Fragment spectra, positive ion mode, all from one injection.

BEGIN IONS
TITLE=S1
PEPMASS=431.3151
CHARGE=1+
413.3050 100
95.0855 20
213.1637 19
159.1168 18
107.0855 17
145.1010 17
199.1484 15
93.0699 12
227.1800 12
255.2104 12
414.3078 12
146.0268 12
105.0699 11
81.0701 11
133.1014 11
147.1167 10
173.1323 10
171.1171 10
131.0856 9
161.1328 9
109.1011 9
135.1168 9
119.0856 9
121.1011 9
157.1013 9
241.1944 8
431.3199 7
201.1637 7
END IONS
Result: Fragment formulas: 413.3050 C27H41O3+, 95.0855 C7H11+. [M+H-2H2O]+ of C27H46O6; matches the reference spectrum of CC(CCCC(CO)C(=O)O)C1CCC2C3C(O)CC4CC(O)CCC4(C)C3CC(O)C12C. RT = 4.4 min

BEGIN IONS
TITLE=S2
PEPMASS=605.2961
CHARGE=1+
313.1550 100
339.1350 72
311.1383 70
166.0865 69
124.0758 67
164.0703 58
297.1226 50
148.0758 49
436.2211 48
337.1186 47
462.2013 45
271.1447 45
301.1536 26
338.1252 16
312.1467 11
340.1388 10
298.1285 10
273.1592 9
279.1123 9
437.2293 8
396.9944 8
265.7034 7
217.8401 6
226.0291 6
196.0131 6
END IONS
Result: Main product ions: 339.1350 C19H19N2O4+, 313.1550 C18H21N2O3+. C33H41N4O7+; most likely C33H40N4O7 as [M+H]+. No structure assigned. Class: Tetrapyrroles and derivatives. RT = 4.3 min

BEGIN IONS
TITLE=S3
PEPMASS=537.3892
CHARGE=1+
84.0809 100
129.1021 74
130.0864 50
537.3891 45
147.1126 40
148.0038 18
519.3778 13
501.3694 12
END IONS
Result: Assigned ions: 147.1126 C6H15N2O2+, 130.0864 C6H12NO2+, 129.1021 C6H13N2O+, 84.0809 C5H10N+. C30H53N2O6+; most likely C30H52N2O6 as [M+H]+. No structure assigned. Class: Steroids and steroid derivatives. RT = 3.6 min.
Structure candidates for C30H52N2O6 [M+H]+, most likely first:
- Lys-bMCA, CC(CCC(=O)NC(CCCCN)C(=O)O)C1CCC2C3C(O)C(O)C4CC(O)CCC4(C)C3CCC12C (in silico), p=0.07
- Lys-CA, CC(CCC(=O)NC(CCCCN)C(=O)O)C1CCC2C3C(O)CC4CC(O)CCC4(C)C3CC(O)C12C, p=0.05
- not listed, p=0.88

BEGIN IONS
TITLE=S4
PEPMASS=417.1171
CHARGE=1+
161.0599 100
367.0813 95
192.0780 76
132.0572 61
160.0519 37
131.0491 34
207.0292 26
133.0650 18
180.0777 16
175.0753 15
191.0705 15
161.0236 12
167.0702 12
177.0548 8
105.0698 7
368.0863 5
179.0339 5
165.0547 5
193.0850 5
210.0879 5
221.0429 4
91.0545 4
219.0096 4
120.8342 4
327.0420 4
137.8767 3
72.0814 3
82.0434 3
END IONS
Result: Peaks explained: 367.0813 C20H15O7+, 161.0599 C10H9O2+, 131.0491 C9H7O+. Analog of Cleomiscosin A (COc1cc(C2Oc3c(OC)cc4ccc(=O)oc4c3OC2CO)ccc1O); mass difference +30.0106, +CH2O. That gives C21H20O9 ([M+H]+). Treat the relationship as a lead only. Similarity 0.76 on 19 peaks. RT = 3.9 min

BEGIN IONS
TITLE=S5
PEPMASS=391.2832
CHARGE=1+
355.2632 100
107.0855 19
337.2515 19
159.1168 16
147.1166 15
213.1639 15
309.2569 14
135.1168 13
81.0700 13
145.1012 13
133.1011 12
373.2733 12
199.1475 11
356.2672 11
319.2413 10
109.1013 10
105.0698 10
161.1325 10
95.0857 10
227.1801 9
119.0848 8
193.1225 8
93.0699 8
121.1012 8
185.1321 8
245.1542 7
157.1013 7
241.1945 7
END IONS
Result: Assigned ions: 355.2632 C24H35O2+, 337.2515 C24H33O+, 213.1639 C16H21+, 159.1168 C12H15+, 147.1166 C11H15+, 107.0855 C8H11+. [M+H-H2O]+ of cholic acid (C24H40O5); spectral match. CC(CCC(=O)O)C1CCC2C3C(O)CC4CC(O)CCC4(C)C3CC(O)C12C. Compound class: Lipids and lipid-like molecules / Steroids and steroid derivatives. RT = 4.2 min

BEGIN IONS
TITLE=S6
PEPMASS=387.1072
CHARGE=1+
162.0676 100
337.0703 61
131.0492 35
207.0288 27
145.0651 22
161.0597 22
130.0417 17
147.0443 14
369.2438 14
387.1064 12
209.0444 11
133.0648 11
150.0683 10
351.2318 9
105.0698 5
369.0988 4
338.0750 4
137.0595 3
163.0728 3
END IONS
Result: Fragments: 337.0703 C19H13O6+, 207.0288 C10H7O5+, 161.0597 C10H9O2+, 147.0443 C9H7O2+, 145.0651 C10H9O+, 131.0492 C9H7O+. Cleomiscosin A, C20H18O8, [M+H]+, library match (level 2). SMILES COc1cc(C2Oc3c(OC)cc4ccc(=O)oc4c3OC2CO)ccc1O. (Coumarinolignans). RT = 3.9 min

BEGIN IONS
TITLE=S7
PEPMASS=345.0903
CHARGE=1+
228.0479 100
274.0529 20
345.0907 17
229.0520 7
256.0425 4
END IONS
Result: Fragments: 274.0529 C14H12NO3S+, 256.0425 C14H10NO2S+, 228.0479 C13H10NOS+. Best formula C17H16N2O4S as [M+H]+; not identified further. RT = 4.4 min

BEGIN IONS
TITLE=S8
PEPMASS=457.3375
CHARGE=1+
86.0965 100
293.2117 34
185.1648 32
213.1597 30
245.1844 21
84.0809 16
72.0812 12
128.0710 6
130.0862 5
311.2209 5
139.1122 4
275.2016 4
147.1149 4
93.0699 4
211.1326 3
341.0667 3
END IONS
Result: Main product ions: 293.2117 C18H29O3+, 185.1648 C10H21N2O+, 86.0965 C5H12N+. C23H45N4O5+; most likely C23H44N4O5 as [M+H]+. No structure assigned. RT = 3.4 min

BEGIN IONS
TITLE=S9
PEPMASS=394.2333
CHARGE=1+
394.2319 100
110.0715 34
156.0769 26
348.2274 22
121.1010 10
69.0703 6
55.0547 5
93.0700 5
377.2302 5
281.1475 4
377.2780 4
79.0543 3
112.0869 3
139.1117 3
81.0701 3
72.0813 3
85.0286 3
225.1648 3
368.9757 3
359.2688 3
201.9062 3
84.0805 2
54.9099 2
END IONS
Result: Peaks explained: 348.2274 C19H30N3O3+, 156.0769 C6H10N3O2+, 121.1010 C9H13+, 110.0715 C5H8N3+, 69.0703 C5H9+, 55.0547 C4H7+. Ion formula C20H32N3O5+; adduct and structure open. Class: Carboxylic acids and derivatives. RT = 3.5 min

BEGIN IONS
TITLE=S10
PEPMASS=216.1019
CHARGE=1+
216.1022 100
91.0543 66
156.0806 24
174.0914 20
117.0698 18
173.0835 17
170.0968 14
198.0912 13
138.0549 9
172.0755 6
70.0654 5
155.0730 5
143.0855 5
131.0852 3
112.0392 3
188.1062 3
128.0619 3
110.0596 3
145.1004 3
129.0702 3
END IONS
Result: Fragments: 174.0914 C11H12NO+, 156.0806 C11H10N+, 117.0698 C9H9+, 91.0543 C7H7+. Ion formula C13H14NO2+; adduct and structure open. RT = 3.5 min

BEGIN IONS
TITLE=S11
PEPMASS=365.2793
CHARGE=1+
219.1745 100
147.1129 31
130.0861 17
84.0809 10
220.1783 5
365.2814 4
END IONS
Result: Main product ions: 219.1745 C15H23O+, 147.1129 C6H15N2O2+, 130.0861 C6H12NO2+. C21H37N2O3+; most likely C21H36N2O3 as [M+H]+. No structure assigned. Class: Carboxylic acids and derivatives. RT = 3.6 min.
Structure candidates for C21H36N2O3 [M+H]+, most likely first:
- CC(C)(C)c1cc(CNCCCCC(N)C(=O)O)cc(C(C)(C)C)c1O (in silico), p=0.20
- not listed, p=0.80

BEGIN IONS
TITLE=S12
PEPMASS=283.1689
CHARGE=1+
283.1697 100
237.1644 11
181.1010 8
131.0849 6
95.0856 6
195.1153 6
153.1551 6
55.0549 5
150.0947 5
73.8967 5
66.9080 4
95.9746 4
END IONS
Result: Fragments: 237.1644 C18H21+, 181.1010 C14H13+, 131.0849 C10H11+, 95.0856 C7H11+, 55.0549 C4H7+. Ion formula C19H23O2+; adduct and structure open. RT = 4.0 min

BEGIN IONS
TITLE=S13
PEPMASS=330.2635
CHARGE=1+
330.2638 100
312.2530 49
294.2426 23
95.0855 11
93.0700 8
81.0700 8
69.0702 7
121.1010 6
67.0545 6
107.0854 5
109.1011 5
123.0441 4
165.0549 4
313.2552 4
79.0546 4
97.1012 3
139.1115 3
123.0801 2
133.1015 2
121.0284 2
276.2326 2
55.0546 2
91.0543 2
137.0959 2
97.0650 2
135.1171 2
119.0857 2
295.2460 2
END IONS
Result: Assigned ions: 312.2530 C18H34NO3+, 294.2426 C18H32NO2+, 95.0855 C7H11+, 93.0700 C7H9+. C18H36NO4+; most likely C18H35NO4 as [M+H]+. No structure assigned. RT = 3.5 min

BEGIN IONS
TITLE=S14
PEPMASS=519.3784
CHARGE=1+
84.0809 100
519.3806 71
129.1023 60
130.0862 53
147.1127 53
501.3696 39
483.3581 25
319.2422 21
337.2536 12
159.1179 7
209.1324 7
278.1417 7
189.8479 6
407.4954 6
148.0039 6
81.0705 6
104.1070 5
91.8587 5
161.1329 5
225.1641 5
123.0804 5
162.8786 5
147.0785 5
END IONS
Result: Fragment formulas: 147.1127 C6H15N2O2+, 130.0862 C6H12NO2+, 129.1023 C6H13N2O+, 84.0809 C5H10N+. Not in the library, but it fragments like Lys-bMCA (CC(CCC(=O)NC(CCCCN)C(=O)O)C1CCC2C3C(O)C(O)C4CC(O)CCC4(C)C3CCC12C) offset by -18.0106 = -H2O. That gives C30H51N2O5+. Probably water lost: an anhydro form, or an in-source dehydration ion of the same compound; the site is not known. The formula is firmer than the structure. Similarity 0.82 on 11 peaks. RT = 3.8 min

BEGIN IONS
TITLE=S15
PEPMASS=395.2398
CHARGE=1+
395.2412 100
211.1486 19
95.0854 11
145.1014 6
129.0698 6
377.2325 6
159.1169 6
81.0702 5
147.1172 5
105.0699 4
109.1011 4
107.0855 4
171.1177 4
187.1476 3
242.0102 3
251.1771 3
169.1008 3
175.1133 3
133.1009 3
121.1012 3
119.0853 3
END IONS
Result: Assigned ions: 211.1486 C16H19+, 145.1014 C11H13+, 95.0854 C7H11+. C20H36NaO6+; most likely C20H36O6 as [M+Na]+. No structure assigned. RT = 4.1 min

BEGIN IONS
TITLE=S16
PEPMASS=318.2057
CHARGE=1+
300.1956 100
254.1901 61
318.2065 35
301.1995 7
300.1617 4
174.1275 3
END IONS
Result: Fragments: 300.1956 C19H26NO2+, 254.1901 C18H24N+. Ion formula C19H28NO3+; adduct and structure open. RT = 3.3 min

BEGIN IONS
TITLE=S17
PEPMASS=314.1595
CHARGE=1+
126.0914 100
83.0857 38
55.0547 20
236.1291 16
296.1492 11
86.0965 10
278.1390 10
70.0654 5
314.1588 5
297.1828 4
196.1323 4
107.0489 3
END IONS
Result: Fragments: 126.0914 C7H12NO+, 83.0857 C6H11+. Ion formula C15H24NO6+; adduct and structure open. Class: Carboxylic acids and derivatives. RT = 3.3 min

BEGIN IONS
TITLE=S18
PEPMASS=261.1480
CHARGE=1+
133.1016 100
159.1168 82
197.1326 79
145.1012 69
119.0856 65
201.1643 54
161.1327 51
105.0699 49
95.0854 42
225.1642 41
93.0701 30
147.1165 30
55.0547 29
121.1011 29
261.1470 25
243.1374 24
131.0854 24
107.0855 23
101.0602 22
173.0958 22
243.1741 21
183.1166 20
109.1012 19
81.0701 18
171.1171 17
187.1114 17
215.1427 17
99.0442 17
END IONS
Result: Ion formula C16H21O3+; adduct and structure open. RT = 4.1 min

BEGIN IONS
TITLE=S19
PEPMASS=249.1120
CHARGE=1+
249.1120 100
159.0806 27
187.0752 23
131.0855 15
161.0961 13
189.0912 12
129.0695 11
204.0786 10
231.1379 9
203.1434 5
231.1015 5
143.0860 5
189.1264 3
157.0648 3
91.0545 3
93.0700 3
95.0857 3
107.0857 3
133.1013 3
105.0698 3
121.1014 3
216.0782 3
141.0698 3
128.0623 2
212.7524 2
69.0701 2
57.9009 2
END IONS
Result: Main product ions: 187.0752 C12H11O2+, 159.0806 C11H11O+, 131.0855 C10H11+. Ion formula C14H17O4+; adduct and structure open. RT = 3.5 min

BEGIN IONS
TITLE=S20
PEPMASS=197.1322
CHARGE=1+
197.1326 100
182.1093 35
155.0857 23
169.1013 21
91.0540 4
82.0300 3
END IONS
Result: Fragments: 169.1013 C13H13+, 155.0857 C12H11+. Ion formula C15H17+; adduct and structure open. RT = 4.1 min

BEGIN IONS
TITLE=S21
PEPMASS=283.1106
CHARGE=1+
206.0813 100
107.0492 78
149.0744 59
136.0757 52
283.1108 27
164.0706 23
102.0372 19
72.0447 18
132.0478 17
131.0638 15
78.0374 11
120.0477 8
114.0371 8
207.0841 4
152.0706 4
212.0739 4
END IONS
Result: Assigned ions: 206.0813 C11H12NO3+, 107.0492 C7H7O+. C13H19N2O3S+; most likely C13H18N2O3S as [M+H]+. No structure assigned. RT = 3.2 min.
Structure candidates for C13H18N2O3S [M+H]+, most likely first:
- O=C(CCN=C(O)Cc1ccc(O)cc1)NCCS (in silico), p=0.12
- not listed, p=0.88

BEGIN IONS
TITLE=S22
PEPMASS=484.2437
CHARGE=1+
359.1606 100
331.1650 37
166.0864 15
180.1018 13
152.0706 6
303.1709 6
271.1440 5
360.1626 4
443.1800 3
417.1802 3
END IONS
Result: Fragment formulas: 359.1606 C19H23N2O5+, 331.1650 C18H23N2O4+, 166.0864 C9H12NO2+. C26H34N3O6+; most likely C26H33N3O6 as [M+H]+. No structure assigned. Class: Tetrapyrroles and derivatives. RT = 4.2 min

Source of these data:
Source: Mus musculus
Acquired on: Q Exactive
Sample metadata: strain: C57BL/6N; method: C18 reverse phase, positive mode, Q Exactive; social defeat: SHC; latitude and longitude as deposited: 40.10 N, 107.25 W; treatment: heat-killed Mycobacterium vaccae immunization (vs vehicle); setting: chronic disruption of rhythms; time: day 48; material: feces
Dataset: ONR Primary - Stool
MassIVE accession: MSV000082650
